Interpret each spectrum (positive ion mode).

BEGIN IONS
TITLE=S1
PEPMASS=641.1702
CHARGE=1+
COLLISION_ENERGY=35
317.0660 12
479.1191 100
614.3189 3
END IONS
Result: Likely formula C28H32O17 ([M+H]+, ion C28H33O17+). Likely class: Flavonoids. Confidence 0.75. RT 36.5 min.
Possible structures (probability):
  0.10 COc1c(-c2ccc(OC3OC(CO)C(O)C(O)C3O)c(O)c2)oc2cc(OC3OC(CO)C(O)C(O)C3O)cc(O)c2c1=O as [M+H]+
  0.09 Petunidin 3,5-O-diglucoside, COc1cc(-c2[o+]c3cc(O)cc(OC4OC(CO)C(O)C(O)C4O)c3cc2OC2OC(CO)C(O)C(O)C2O)cc(O)c1O as [M]+
  0.04 Isorhamnetin-3,7-di-O-glucoside, COc1cc(-c2oc3cc(OC4OC(CO)C(O)C(O)C4O)cc(O)c3c(=O)c2OC2OC(CO)C(O)C(O)C2O)ccc1O as [M+H]+
  0.03 COc1cc(-c2oc3cc(O)cc(O)c3c(=O)c2OC2OC(CO)C(O)C(O)C2O)ccc1OC1OC(CO)C(O)C(O)C1O as [M+H]+
  0.74 none of these
Fragment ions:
  479.1191: C22H23O12+ loss of C6H10O5
  317.0660: C16H13O7+

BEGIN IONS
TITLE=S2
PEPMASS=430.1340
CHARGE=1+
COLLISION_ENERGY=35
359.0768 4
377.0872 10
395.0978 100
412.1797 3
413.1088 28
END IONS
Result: Level 4: C18H20O11 | [M+NH4]+. RT 40.8 min.
Fragment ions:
  413.1088: C18H21O11+ loss of NH3
  395.0978: C18H19O10+ loss of H2O + NH3
  377.0872: C18H17O9+ loss of 2 H2O + NH3

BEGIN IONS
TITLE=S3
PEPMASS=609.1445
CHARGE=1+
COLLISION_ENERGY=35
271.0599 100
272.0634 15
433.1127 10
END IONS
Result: Likely formula C27H28O16 ([M+H]+, ion C27H29O16+). Likely class: Flavonoids. Confidence 0.98. RT 42.1 min.
Possible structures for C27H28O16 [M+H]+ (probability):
  0.10 O=C(O)C1OC(Oc2cc(O)c3c(=O)cc(-c4ccc(OC5OC(CO)C(O)C(O)C5O)cc4)oc3c2)C(O)C(O)C1O (in silico)
  0.06 O=C(O)C1OC(Oc2ccc(-c3cc(=O)c4c(O)cc(OC5OC(CO)C(O)C(O)C5O)cc4o3)cc2)C(O)C(O)C1O (in silico)
  0.84 none of these
Fragment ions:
  433.1127: C21H21O10+ loss of C6H8O6
  271.0599: C15H11O5+

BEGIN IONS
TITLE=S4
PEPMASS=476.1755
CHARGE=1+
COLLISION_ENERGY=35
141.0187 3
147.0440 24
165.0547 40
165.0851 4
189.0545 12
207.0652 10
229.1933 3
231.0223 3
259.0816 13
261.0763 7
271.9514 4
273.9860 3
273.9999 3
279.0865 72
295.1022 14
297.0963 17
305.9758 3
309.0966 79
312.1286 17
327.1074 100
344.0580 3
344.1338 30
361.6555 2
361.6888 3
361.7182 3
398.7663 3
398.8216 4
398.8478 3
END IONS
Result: The ion is C20H30NO12+. Confidence 0.98. RT 36.0 min.
Fragment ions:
  344.1338: C15H22NO8+ loss of C5H8O4
  327.1074: C15H19O8+ loss of C5H11NO4
  312.1286: C11H22NO9+ loss of C9H8O3
  309.0966: C15H17O7+ loss of C5H13NO5
  297.0963: C14H17O7+ loss of C6H13NO5
  295.1022: C11H19O9+ loss of C9H11NO3
  279.0865: C14H15O6+ loss of C6H15NO6
  261.0763: C14H13O5+
  259.0816: C11H15O7+
  207.0652: C11H11O4+
  189.0545: C11H9O3+
  165.0547: C9H9O3+
  147.0440: C9H7O2+

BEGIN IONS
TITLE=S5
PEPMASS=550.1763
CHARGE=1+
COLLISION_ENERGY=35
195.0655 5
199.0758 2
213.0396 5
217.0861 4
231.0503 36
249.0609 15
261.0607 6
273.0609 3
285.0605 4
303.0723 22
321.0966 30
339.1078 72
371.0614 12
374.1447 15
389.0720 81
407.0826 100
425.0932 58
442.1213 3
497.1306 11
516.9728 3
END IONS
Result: Tentative composition C22H32NO15+. Confidence 0.57. RT 38.9 min.
Fragment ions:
  497.1306: C22H25O13+ loss of 2 H2O + NH3
  425.0932: C15H21O14+ loss of C7H11NO
  407.0826: C15H19O13+ loss of C7H13NO2
  389.0720: C15H17O12+ loss of C7H15NO3
  374.1447: C16H24NO9+ loss of C6H8O6
  371.0614: C15H15O11+ loss of C7H17NO4
  339.1078: C16H19O8+
  321.0966: C16H17O7+
  303.0723: C12H15O9+
  261.0607: C10H13O8+
  249.0609: C9H13O8+
  231.0503: C9H11O7+
  217.0861: C13H13O3+
  213.0396: C9H9O6+
  195.0655: C10H11O4+

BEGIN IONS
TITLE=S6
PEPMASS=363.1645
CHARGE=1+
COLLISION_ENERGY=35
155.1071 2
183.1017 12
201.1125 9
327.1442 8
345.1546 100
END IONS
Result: Tentative composition C16H27O9+. Confidence 0.74. RT 40.5 min.
Fragment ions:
  345.1546: C16H25O8+ loss of H2O
  327.1442: C16H23O7+ loss of 2 H2O
  201.1125: C10H17O4+ loss of C6H10O5
  183.1017: C10H15O3+ loss of C6H12O6

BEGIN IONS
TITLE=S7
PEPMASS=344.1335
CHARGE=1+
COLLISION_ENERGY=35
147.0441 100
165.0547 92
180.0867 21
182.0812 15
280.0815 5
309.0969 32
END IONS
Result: The ion is C15H22NO8+. Likely class: Organooxygen compounds. Confidence 1.00. RT 36.0 min.
Fragment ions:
  309.0969: C15H17O7+ loss of H2O + NH3
  280.0815: C13H14NO6+ loss of C2H8O2
  182.0812: C9H12NO3+ loss of C6H10O5
  180.0867: C6H14NO5+ loss of C9H8O3
  165.0547: C9H9O3+ loss of C6H13NO5
  147.0441: C9H7O2+ loss of C6H15NO6

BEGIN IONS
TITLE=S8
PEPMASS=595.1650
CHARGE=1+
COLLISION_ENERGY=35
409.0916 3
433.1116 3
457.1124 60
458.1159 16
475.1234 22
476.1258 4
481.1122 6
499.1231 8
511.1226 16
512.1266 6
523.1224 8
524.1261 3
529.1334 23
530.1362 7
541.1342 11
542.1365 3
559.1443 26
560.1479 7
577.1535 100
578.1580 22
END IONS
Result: The ion is C27H31O15+. Confidence 1.00. RT 36.9 min.
Fragment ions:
  577.1535: C27H29O14+ loss of H2O
  559.1443: C27H27O13+ loss of 2 H2O
  541.1342: C27H25O12+ loss of 3 H2O
  529.1334: C26H25O12+ loss of CH6O3
  523.1224: C27H23O11+ loss of H8O4
  511.1226: C26H23O11+ loss of CH8O4
  499.1231: C25H23O11+ loss of C2H8O4
  481.1122: C25H21O10+ loss of C2H10O5
  475.1234: C23H23O11+ loss of C4H8O4
  457.1124: C23H21O10+ loss of C4H10O5

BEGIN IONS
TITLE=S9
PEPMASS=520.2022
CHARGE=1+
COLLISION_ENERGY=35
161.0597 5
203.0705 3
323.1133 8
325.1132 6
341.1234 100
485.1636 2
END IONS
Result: Tentative composition C22H34NO13+. Confidence 0.65. RT 38.5 min.
Possible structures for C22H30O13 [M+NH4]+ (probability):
  0.10 COc1ccc(C=CC(=O)OCC2OC(OC3(CO)OC(CO)C(O)C3O)C(O)C(O)C2O)cc1
  0.90 none of these
Fragment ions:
  341.1234: C16H21O8+ loss of C6H13NO5
  325.1132: C12H21O10+ loss of C10H13NO3
  323.1133: C16H19O7+ loss of C6H15NO6
  161.0597: C10H9O2+

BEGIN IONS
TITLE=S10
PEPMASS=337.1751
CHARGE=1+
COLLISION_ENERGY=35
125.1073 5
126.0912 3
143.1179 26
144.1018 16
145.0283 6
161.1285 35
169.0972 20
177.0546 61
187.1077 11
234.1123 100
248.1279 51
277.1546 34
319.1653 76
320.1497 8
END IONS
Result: Tentative composition C17H25N2O5+. Confidence 0.78. RT 35.5 min.
Fragment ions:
  320.1497: C17H22NO5+ loss of NH3
  319.1653: C17H23N2O4+ loss of H2O
  277.1546: C15H21N2O3+ loss of C2H4O2
  248.1279: C14H18NO3+ loss of C3H7NO2
  234.1123: C13H16NO3+ loss of C4H9NO2
  187.1077: C8H15N2O3+ loss of C9H10O2
  177.0546: C10H9O3+ loss of C7H16N2O2
  169.0972: C8H13N2O2+ loss of C9H12O3
  161.1285: C7H17N2O2+ loss of C10H8O3
  145.0283: C9H5O2+ loss of C8H20N2O3
  144.1018: C7H14NO2+ loss of C10H11NO3
  143.1179: C7H15N2O+ loss of C10H10O4
  125.1073: C7H13N2+

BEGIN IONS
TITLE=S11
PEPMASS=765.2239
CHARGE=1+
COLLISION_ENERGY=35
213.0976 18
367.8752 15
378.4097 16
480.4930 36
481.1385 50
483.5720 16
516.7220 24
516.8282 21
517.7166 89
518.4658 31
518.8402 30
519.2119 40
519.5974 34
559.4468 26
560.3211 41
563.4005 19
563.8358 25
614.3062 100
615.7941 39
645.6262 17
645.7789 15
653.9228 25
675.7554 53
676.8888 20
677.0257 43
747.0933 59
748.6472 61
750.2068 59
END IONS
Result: Unknown. RT 41.7 min.

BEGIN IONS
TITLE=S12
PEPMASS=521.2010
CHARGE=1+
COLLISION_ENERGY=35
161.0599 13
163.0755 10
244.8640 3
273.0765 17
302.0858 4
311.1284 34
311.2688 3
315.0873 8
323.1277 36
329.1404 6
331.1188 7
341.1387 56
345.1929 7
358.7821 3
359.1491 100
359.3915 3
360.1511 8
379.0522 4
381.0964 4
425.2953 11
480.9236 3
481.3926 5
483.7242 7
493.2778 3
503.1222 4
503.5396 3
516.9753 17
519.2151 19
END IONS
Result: The ion is C26H33O11+. Confidence 0.91. RT 37.7 min.
Fragment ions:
  359.1491: C20H23O6+ loss of C6H10O5
  341.1387: C20H21O5+ loss of C6H12O6
  331.1188: C18H19O6+ loss of C8H14O5
  323.1277: C20H19O4+ loss of C6H14O7
  315.0873: C17H15O6+
  311.1284: C19H19O4+
  273.0765: C15H13O5+
  163.0755: C10H11O2+
  161.0599: C10H9O2+

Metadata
Listed for the study as a whole: Petroselinum crispum, blank sample
Instrument: LTQ-FT (Thermo Fisher Scientific)
Run details: tissue: root; cultivar: Paramount; organism: Petroselinum crispum
Dataset: LC-MS analysis of parsley
